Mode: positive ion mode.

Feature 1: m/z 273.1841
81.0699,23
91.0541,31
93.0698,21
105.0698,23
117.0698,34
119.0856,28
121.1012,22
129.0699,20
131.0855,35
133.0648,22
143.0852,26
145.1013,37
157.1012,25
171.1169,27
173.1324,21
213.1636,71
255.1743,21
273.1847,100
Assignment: The ion is C18H25O2+. (p = 1.00). RT 231 s.
Fragment ions: 273.1847: precursor | 255.1743: C18H23O+ (H2O lost) | 213.1636: C16H21+ (C2H4O2 lost) | 173.1324: C13H17+ | 171.1169: C13H15+ | 157.1012: C12H13+ | 145.1013: C11H13+ | 143.0852: C11H11+ | 133.0648: C9H9O+ | 131.0855: C10H11+ | 129.0699: C10H9+ | 121.1012: C9H13+ | 119.0856: C9H11+ | 117.0698: C9H9+ | 105.0698: C8H9+ | 93.0698: C7H9+ | 91.0541: C7H7+ | 81.0699: C6H9+

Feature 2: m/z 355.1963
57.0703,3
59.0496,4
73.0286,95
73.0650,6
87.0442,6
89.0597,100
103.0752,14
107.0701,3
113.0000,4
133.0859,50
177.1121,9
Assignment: Ion C15H31O9+, likely [M+H]+ of C15H30O9; structure open. Likely class: Carboxylic acids and derivatives. (p = 0.97). RT 243 s.
Fragment ions: 177.1121: C8H17O4+ | 103.0752: C5H11O2+ | 89.0597: C4H9O2+ | 87.0442: C4H7O2+ | 73.0650: C4H9O+ | 73.0286: C3H5O2+
Candidates for C15H30O9 [M+H]+, with the chance of each: O=COCCOCCOCCOCCOCCOCCOCCO (in silico) (0.22) | something else (0.78)

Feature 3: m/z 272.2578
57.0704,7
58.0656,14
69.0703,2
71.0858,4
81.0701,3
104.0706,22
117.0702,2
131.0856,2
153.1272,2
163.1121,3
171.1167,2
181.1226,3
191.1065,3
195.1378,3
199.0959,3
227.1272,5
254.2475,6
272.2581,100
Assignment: The ion is C16H34NO2+. (p = 0.97). RT 215 s.
Fragment ions: 272.2581: precursor | 254.2475: C16H32NO+ (H2O lost) | 104.0706: C4H10NO2+ | 81.0701: C6H9+ | 71.0858: C5H11+ | 69.0703: C5H9+ | 58.0656: C3H8N+ | 57.0704: C4H9+
Candidates, with the chance of each: 2-(Dodecyldimethylammonio)acetate, CCCCCCCCCCCC[N+](C)(C)CC(=O)[O-] as [M+H]+ (0.25) | Dodecyl methacrylate, C=C(C)C(=O)OCCCCCCCCCCCC as [M+NH4]+ (0.04) | something else (0.71)

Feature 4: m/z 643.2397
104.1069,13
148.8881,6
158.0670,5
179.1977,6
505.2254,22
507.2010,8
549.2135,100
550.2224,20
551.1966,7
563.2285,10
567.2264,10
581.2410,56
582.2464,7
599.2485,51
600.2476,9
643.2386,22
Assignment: Not annotated. RT 263 s.

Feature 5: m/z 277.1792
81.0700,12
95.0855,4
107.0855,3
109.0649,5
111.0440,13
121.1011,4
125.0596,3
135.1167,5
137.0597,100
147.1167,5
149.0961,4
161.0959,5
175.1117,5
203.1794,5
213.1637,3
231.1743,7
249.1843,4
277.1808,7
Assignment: The ion is C17H25O3+. (p = 1.00). RT 241 s.
Fragment ions: 277.1808: precursor | 249.1843: C16H25O2+ (CO lost) | 231.1743: C16H23O+ (CH2O2 lost) | 203.1794: C15H23+ (C2H2O3 lost) | 175.1117: C12H15O+ | 161.0959: C11H13O+ | 147.1167: C11H15+ | 137.0597: C8H9O2+ | 135.1167: C10H15+ | 121.1011: C9H13+ | 111.0440: C6H7O2+ | 109.0649: C7H9O+ | 81.0700: C6H9+

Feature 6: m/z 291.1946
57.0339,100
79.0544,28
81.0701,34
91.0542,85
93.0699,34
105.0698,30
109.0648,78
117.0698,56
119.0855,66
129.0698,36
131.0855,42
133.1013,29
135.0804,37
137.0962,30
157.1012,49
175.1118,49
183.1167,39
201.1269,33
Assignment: The ion is C18H27O3+. (p = 0.99). RT 244 s.
Fragment ions: 201.1269: C14H17O+ (C4H10O2 lost) | 175.1118: C12H15O+ | 157.1012: C12H13+ | 137.0962: C9H13O+ | 135.0804: C9H11O+ | 131.0855: C10H11+ | 129.0698: C10H9+ | 119.0855: C9H11+ | 117.0698: C9H9+ | 109.0648: C7H9O+ | 105.0698: C8H9+ | 93.0699: C7H9+ | 91.0542: C7H7+ | 81.0701: C6H9+ | 79.0544: C6H7+ | 57.0339: C3H5O+

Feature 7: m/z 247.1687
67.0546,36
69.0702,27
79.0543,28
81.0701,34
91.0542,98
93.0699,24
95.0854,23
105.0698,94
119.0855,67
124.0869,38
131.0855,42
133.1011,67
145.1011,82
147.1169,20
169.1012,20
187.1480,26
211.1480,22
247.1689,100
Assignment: The ion is C16H23O2+. (p = 1.00). RT 215 s.
Fragment ions: 247.1689: precursor | 211.1480: C16H19+ (2 H2O lost) | 187.1480: C14H19+ (C2H4O2 lost) | 169.1012: C13H13+ (C3H10O2 lost) | 147.1169: C11H15+ | 145.1011: C11H13+ | 131.0855: C10H11+ | 119.0855: C9H11+ | 105.0698: C8H9+ | 95.0854: C7H11+ | 93.0699: C7H9+ | 91.0542: C7H7+ | 81.0701: C6H9+ | 79.0543: C6H7+ | 69.0702: C5H9+ | 67.0546: C5H7+

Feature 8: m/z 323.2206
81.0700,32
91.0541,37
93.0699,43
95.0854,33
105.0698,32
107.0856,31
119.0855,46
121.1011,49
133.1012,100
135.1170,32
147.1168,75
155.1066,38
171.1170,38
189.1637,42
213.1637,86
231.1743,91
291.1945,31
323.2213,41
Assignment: The ion is C19H31O4+. (p = 1.00). RT 218 s.
Fragment ions: 323.2213: precursor | 291.1945: C18H27O3+ (CH4O lost) | 231.1743: C16H23O+ (C3H8O3 lost) | 213.1637: C16H21+ | 189.1637: C14H21+ | 171.1170: C13H15+ | 155.1066: C9H15O2+ | 147.1168: C11H15+ | 135.1170: C10H15+ | 121.1011: C9H13+ | 119.0855: C9H11+ | 107.0856: C8H11+ | 105.0698: C8H9+ | 95.0854: C7H11+ | 93.0699: C7H9+ | 91.0541: C7H7+ | 81.0700: C6H9+

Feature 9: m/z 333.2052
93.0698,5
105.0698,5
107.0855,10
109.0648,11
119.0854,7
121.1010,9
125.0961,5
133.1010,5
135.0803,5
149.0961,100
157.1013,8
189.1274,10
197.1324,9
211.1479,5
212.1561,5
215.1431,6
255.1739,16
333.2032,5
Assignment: The ion is C20H29O4+. (p = 1.00). RT 225 s.
Fragment ions: 333.2032: precursor | 255.1739: C18H23O+ (C2H6O3 lost) | 215.1431: C15H19O+ | 211.1479: C16H19+ | 197.1324: C15H17+ | 189.1274: C13H17O+ | 157.1013: C12H13+ | 149.0961: C10H13O+ | 135.0803: C9H11O+ | 125.0961: C8H13O+ | 121.1010: C9H13+ | 119.0854: C9H11+ | 109.0648: C7H9O+ | 107.0855: C8H11+ | 105.0698: C8H9+ | 93.0698: C7H9+

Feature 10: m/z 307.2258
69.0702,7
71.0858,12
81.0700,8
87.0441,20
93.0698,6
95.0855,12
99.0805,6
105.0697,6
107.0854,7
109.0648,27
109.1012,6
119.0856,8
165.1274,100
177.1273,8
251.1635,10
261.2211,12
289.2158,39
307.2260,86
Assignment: The ion is C19H31O3+. (p = 1.00). RT 254 s.
Fragment ions: 307.2260: precursor | 289.2158: C19H29O2+ (H2O lost) | 261.2211: C18H29O+ (CH2O2 lost) | 251.1635: C15H23O3+ (C4H8 lost) | 177.1273: C12H17O+ | 165.1274: C11H17O+ | 119.0856: C9H11+ | 109.1012: C8H13+ | 109.0648: C7H9O+ | 107.0854: C8H11+ | 105.0697: C8H9+ | 99.0805: C6H11O+ | 95.0855: C7H11+ | 93.0698: C7H9+ | 87.0441: C4H7O2+ | 81.0700: C6H9+ | 71.0858: C5H11+ | 69.0702: C5H9+

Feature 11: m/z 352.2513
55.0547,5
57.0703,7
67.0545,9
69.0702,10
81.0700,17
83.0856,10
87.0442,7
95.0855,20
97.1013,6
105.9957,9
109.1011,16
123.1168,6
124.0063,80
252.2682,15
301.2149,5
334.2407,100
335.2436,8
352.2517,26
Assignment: Ion C17H38NO4S+, likely [M+H]+ of C17H37NO4S; structure open. Likely class: Organic sulfonic acids and derivatives. (p = 0.96). RT 235 s.
Fragment ions: 352.2517: precursor | 334.2407: C17H36NO3S+ (H2O lost) | 252.2682: C17H34N+ (H4O4S lost) | 124.0063: C2H6NO3S+ | 123.1168: C9H15+ | 109.1011: C8H13+ | 105.9957: C2H4NO2S+ | 97.1013: C7H13+ | 95.0855: C7H11+ | 87.0442: C4H7O2+ | 83.0856: C6H11+ | 81.0700: C6H9+ | 69.0702: C5H9+ | 67.0545: C5H7+ | 57.0703: C4H9+ | 55.0547: C4H7+
Candidates for C17H37NO4S [M+H]+, with the chance of each: Capnine, CC(C)CCCCCCCCCCCC(O)C(N)CS(=O)(=O)O (0.30) | CCCCCCCCCCCCCCC(O)C(N)CS(=O)(=O)O (in silico) (0.08) | something else (0.62)

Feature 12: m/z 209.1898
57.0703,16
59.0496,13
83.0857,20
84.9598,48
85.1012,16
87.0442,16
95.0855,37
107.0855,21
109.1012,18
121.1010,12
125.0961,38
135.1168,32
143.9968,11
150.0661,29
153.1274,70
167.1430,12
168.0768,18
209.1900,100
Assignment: The ion is C14H25O+. (p = 1.00). RT 225 s.
Fragment ions: 209.1900: precursor | 167.1430: C11H19O+ (C3H6 lost) | 153.1274: C10H17O+ (C4H8 lost) | 135.1168: C10H15+ (C4H10O lost) | 125.0961: C8H13O+ (C6H12 lost) | 121.1010: C9H13+ (C5H12O lost) | 109.1012: C8H13+ | 107.0855: C8H11+ | 95.0855: C7H11+ | 85.1012: C6H13+ | 83.0857: C6H11+ | 59.0496: C3H7O+ | 57.0703: C4H9+
Candidates for C14H26O2 [M+H-H2O]+, with the chance of each: 2,4,7,9-Tetramethyl-5-decyne-4,7-diol, CC(C)CC(C)(O)C#CC(C)(O)CC(C)C (0.15) | something else (0.85)

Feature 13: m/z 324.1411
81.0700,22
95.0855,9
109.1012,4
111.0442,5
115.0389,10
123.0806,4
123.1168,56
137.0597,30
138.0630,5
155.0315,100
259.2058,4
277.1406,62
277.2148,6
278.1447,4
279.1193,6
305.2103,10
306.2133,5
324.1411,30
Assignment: Ion C14H23NNaO6+, likely [M+Na]+ of C14H23NO6; structure open. Likely class: Fatty Acyls. (p = 0.93). RT 236 s.
Fragment ions: 324.1411: precursor | 279.1193: C13H20NaO5+ (CH3NO lost) | 155.0315: C5H8NaO4+ | 137.0597: C8H9O2+ | 123.1168: C9H15+ | 115.0389: C5H7O3+ | 111.0442: C6H7O2+ | 109.1012: C8H13+ | 95.0855: C7H11+ | 81.0700: C6H9+

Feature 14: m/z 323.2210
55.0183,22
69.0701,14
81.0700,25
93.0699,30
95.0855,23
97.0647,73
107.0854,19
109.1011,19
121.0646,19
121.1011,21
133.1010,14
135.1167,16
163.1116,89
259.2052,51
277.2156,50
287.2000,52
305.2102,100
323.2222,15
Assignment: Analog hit: FA 18:2;O3 | [M+H-2H2O]+ | delta +30.0106 | +CH2O. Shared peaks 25, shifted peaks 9. Ion formula C19H31O4+. Treat the relationship as a lead only. RT 245 s.
Fragment ions: 323.2222: precursor | 305.2102: C19H29O3+ (H2O lost) | 287.2000: C19H27O2+ (2 H2O lost) | 277.2156: C18H29O2+ (CH2O2 lost) | 259.2052: C18H27O+ (CH2O2 + H2O lost) | 163.1116: C11H15O+ | 135.1167: C10H15+ | 121.1011: C9H13+ | 121.0646: C8H9O+ | 109.1011: C8H13+ | 107.0854: C8H11+ | 97.0647: C6H9O+ | 95.0855: C7H11+ | 93.0699: C7H9+ | 81.0700: C6H9+ | 69.0701: C5H9+ | 55.0183: C3H3O+

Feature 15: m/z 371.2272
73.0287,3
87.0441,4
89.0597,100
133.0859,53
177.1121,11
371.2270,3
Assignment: The ion is C16H35O9+. Likely class: Organooxygen compounds. (p = 0.99). RT 247 s.
Fragment ions: 371.2270: precursor | 177.1121: C8H17O4+ | 89.0597: C4H9O2+ | 87.0441: C4H7O2+

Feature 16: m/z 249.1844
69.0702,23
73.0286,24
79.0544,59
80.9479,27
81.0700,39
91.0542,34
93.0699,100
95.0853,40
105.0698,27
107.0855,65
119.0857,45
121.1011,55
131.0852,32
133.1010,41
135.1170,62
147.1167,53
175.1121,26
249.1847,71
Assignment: The ion is C16H25O2+. (p = 1.00). RT 226 s.
Fragment ions: 249.1847: precursor | 175.1121: C12H15O+ (C4H10O lost) | 147.1167: C11H15+ | 135.1170: C10H15+ | 131.0852: C10H11+ | 121.1011: C9H13+ | 119.0857: C9H11+ | 107.0855: C8H11+ | 105.0698: C8H9+ | 95.0853: C7H11+ | 93.0699: C7H9+ | 91.0542: C7H7+ | 81.0700: C6H9+ | 79.0544: C6H7+ | 73.0286: C3H5O2+ | 69.0702: C5H9+

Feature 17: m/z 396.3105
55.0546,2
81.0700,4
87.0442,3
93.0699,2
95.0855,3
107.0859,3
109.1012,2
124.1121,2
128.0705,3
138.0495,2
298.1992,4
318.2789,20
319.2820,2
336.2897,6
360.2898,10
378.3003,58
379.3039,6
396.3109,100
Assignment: The ion is C23H42NO4+. (p = 1.00). RT 229 s.
Fragment ions: 396.3109: precursor | 378.3003: C23H40NO3+ (H2O lost) | 360.2898: C23H38NO2+ (2 H2O lost) | 336.2897: C21H38NO2+ (C2H4O2 lost) | 318.2789: C21H36NO+ (C2H6O3 lost) | 128.0705: C6H10NO2+ | 109.1012: C8H13+ | 107.0859: C8H11+ | 95.0855: C7H11+ | 87.0442: C4H7O2+ | 81.0700: C6H9+

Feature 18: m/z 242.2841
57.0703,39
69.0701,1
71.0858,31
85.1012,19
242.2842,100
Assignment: The ion is C16H36N+. Likely class: Organonitrogen compounds. (p = 1.00). RT 265 s.
Fragment ions: 242.2842: precursor | 85.1012: C6H13+ | 71.0858: C5H11+ | 57.0703: C4H9+

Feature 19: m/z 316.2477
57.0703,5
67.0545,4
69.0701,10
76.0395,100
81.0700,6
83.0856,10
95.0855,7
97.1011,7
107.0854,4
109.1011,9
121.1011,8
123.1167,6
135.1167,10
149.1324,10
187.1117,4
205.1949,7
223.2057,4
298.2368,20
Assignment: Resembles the [M+H]+ spectrum of 3-hydroxytetradecanoyl glycine (CCCCCCCCCCCC(O)CC(=O)NCC(=O)O, m/z 302.2326); the precursor differs by +CH2. (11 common, 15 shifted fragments) That gives C17H33NO4 ([M+H]+). Likely change: one more CH2 (methylated form or homolog). RT 253 s.
Fragment ions: 298.2368: C17H32NO3+ (H2O lost) | 223.2057: C15H27O+ (C2H7NO3 lost) | 205.1949: C15H25+ | 149.1324: C11H17+ | 135.1167: C10H15+ | 123.1167: C9H15+ | 121.1011: C9H13+ | 109.1011: C8H13+ | 107.0854: C8H11+ | 97.1011: C7H13+ | 95.0855: C7H11+ | 83.0856: C6H11+ | 81.0700: C6H9+ | 76.0395: C2H6NO2+ | 69.0701: C5H9+ | 67.0545: C5H7+ | 57.0703: C4H9+

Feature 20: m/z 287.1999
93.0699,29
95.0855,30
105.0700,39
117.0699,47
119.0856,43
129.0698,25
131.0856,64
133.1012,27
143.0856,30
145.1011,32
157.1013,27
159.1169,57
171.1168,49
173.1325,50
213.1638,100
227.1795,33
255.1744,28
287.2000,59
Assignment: The ion is C19H27O2+. (p = 1.00). RT 260 s.
Fragment ions: 287.2000: precursor | 255.1744: C18H23O+ (CH4O lost) | 227.1795: C17H23+ (C2H4O2 lost) | 213.1638: C16H21+ (C3H6O2 lost) | 173.1325: C13H17+ | 171.1168: C13H15+ | 159.1169: C12H15+ | 157.1013: C12H13+ | 145.1011: C11H13+ | 143.0856: C11H11+ | 131.0856: C10H11+ | 129.0698: C10H9+ | 119.0856: C9H11+ | 117.0699: C9H9+ | 105.0700: C8H9+ | 95.0855: C7H11+ | 93.0699: C7H9+

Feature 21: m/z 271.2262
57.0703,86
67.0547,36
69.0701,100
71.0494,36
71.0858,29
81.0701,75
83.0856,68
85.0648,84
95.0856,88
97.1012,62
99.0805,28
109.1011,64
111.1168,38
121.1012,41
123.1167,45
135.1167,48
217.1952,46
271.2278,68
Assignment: The ion is C16H31O3+. Likely class: Fatty Acyls. (p = 1.00). RT 264 s.
Fragment ions: 271.2278: precursor | 217.1952: C16H25+ (3 H2O lost) | 135.1167: C10H15+ | 123.1167: C9H15+ | 121.1012: C9H13+ | 111.1168: C8H15+ | 109.1011: C8H13+ | 99.0805: C6H11O+ | 97.1012: C7H13+ | 95.0856: C7H11+ | 85.0648: C5H9O+ | 83.0856: C6H11+ | 81.0701: C6H9+ | 71.0858: C5H11+ | 71.0494: C4H7O+ | 69.0701: C5H9+ | 67.0547: C5H7+ | 57.0703: C4H9+

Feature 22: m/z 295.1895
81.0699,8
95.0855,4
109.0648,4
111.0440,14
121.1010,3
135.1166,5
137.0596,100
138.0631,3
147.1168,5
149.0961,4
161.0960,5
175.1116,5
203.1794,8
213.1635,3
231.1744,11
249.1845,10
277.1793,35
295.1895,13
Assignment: The ion is C17H27O4+. (p = 0.99). RT 242 s.
Fragment ions: 295.1895: precursor | 277.1793: C17H25O3+ (H2O lost) | 249.1845: C16H25O2+ (CH2O2 lost) | 231.1744: C16H23O+ (CH2O2 + H2O lost) | 203.1794: C15H23+ (C2H4O4 lost) | 175.1116: C12H15O+ | 161.0960: C11H13O+ | 149.0961: C10H13O+ | 147.1168: C11H15+ | 137.0596: C8H9O2+ | 135.1166: C10H15+ | 111.0440: C6H7O2+ | 109.0648: C7H9O+ | 95.0855: C7H11+ | 81.0699: C6H9+

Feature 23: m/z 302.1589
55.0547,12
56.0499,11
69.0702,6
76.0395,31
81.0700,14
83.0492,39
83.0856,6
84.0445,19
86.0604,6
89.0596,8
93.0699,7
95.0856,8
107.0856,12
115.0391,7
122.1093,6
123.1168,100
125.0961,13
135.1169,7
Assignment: The ion is C14H24NO6+. (p = 0.96). RT 236 s.
Fragment ions: 135.1169: C10H15+ | 125.0961: C8H13O+ | 123.1168: C9H15+ | 115.0391: C5H7O3+ | 107.0856: C8H11+ | 95.0856: C7H11+ | 93.0699: C7H9+ | 89.0596: C4H9O2+ | 86.0604: C4H8NO+ | 84.0445: C4H6NO+ | 83.0856: C6H11+ | 83.0492: C5H7O+ | 81.0700: C6H9+ | 76.0395: C2H6NO2+ | 69.0702: C5H9+ | 56.0499: C3H6N+ | 55.0547: C4H7+

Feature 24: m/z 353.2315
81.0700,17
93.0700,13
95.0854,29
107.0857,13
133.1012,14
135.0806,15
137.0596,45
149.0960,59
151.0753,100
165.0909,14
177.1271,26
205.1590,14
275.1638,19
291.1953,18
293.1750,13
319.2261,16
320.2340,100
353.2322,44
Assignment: Ion C20H33O5+, likely [M+H]+ of C20H32O5; structure open. (p = 0.94). RT 227 s.
Fragment ions: 353.2322: precursor | 293.1750: C17H25O4+ (C3H8O lost) | 291.1953: C18H27O3+ (C2H6O2 lost) | 275.1638: C17H23O3+ (C3H10O2 lost) | 205.1590: C14H21O+ | 177.1271: C12H17O+ | 165.0909: C10H13O2+ | 151.0753: C9H11O2+ | 149.0960: C10H13O+ | 137.0596: C8H9O2+ | 135.0806: C9H11O+ | 107.0857: C8H11+ | 95.0854: C7H11+ | 93.0700: C7H9+ | 81.0700: C6H9+

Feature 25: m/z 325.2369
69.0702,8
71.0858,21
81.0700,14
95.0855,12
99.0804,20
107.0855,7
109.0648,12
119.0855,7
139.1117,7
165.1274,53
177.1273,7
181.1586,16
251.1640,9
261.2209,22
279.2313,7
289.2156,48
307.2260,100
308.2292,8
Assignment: Level 3: related to FA 18:2;O, with +CO (+27.9949 Da). (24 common, 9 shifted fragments) Likely C19H32O4, observed as [M+H]+. Treat the relationship as a lead only. RT 255 s.
Fragment ions: 307.2260: C19H31O3+ (H2O lost) | 289.2156: C19H29O2+ (2 H2O lost) | 279.2313: C18H31O2+ (CH2O2 lost) | 261.2209: C18H29O+ (CH2O2 + H2O lost) | 251.1640: C15H23O3+ (C4H10O lost) | 181.1586: C12H21O+ | 177.1273: C12H17O+ | 165.1274: C11H17O+ | 139.1117: C9H15O+ | 119.0855: C9H11+ | 109.0648: C7H9O+ | 107.0855: C8H11+ | 99.0804: C6H11O+ | 95.0855: C7H11+ | 81.0700: C6H9+

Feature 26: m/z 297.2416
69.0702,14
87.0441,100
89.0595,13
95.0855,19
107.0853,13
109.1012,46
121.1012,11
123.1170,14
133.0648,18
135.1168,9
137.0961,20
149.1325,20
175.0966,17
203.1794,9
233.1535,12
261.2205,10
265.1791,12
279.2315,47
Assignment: Best ion formula, uncertain: C18H33O3+. (p = 0.82). RT 261 s.
Fragment ions: 279.2315: C18H31O2+ (H2O lost) | 261.2205: C18H29O+ (2 H2O lost) | 203.1794: C15H23+ (C3H10O3 lost) | 149.1325: C11H17+ | 137.0961: C9H13O+ | 135.1168: C10H15+ | 133.0648: C9H9O+ | 123.1170: C9H15+ | 121.1012: C9H13+ | 109.1012: C8H13+ | 107.0853: C8H11+ | 95.0855: C7H11+ | 87.0441: C4H7O2+ | 69.0702: C5H9+

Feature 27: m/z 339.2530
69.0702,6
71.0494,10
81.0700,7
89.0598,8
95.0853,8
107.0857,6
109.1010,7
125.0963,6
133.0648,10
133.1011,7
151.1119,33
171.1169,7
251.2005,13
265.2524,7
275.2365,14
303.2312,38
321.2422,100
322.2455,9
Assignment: Ion C20H35O4+, likely [M+H]+ of C20H34O4; structure open. (p = 0.80). RT 239 s.
Fragment ions: 321.2422: C20H33O3+ (H2O lost) | 303.2312: C20H31O2+ (2 H2O lost) | 275.2365: C19H31O+ (CH2O2 + H2O lost) | 265.2524: C18H33O+ (C2H2O3 lost) | 251.2005: C16H27O2+ (C4H8O2 lost) | 171.1169: C13H15+ | 151.1119: C10H15O+ | 133.0648: C9H9O+ | 125.0963: C8H13O+ | 109.1010: C8H13+ | 107.0857: C8H11+ | 95.0853: C7H11+ | 81.0700: C6H9+ | 71.0494: C4H7O+ | 69.0702: C5H9+

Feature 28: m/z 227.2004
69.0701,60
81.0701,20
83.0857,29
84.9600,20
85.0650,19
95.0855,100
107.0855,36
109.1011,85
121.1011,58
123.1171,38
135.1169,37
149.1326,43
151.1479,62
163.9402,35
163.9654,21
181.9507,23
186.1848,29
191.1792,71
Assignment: Ion C14H27O2+, likely [M+H]+ of C14H26O2; structure open. (p = 0.92). RT 235 s.
Fragment ions: 191.1792: C14H23+ (2 H2O lost) | 151.1479: C11H19+ (C3H8O2 lost) | 149.1326: C11H17+ (C3H10O2 lost) | 123.1171: C9H15+ | 121.1011: C9H13+ | 109.1011: C8H13+ | 107.0855: C8H11+ | 95.0855: C7H11+ | 85.0650: C5H9O+ | 83.0857: C6H11+ | 81.0701: C6H9+ | 69.0701: C5H9+

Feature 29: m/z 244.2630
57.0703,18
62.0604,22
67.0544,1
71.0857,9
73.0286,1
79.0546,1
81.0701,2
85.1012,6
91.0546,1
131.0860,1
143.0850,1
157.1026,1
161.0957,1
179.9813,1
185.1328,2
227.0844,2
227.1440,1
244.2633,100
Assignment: Ion C15H34NO+, likely [M+H]+ of C15H33NO; structure open. (p = 0.97). RT 217 s.
Fragment ions: 244.2633: precursor | 85.1012: C6H13+ | 81.0701: C6H9+ | 71.0857: C5H11+ | 67.0544: C5H7+ | 62.0604: C2H8NO+ | 57.0703: C4H9+
Candidates for C15H33NO [M+H]+, with the chance of each: 2-(tridecan-2-ylamino)ethanol, CCCCCCCCCCCC(C)NCCO (0.15) | something else (0.85)

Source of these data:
Source given for the study: environmental samples
Mass spectrometer: Q Exactive
Study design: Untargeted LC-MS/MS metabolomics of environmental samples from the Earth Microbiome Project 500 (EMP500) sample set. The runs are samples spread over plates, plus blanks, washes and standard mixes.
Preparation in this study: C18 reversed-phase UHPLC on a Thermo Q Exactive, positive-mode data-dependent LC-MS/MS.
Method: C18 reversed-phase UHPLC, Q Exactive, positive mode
Project: EMP 500 Metabolomics
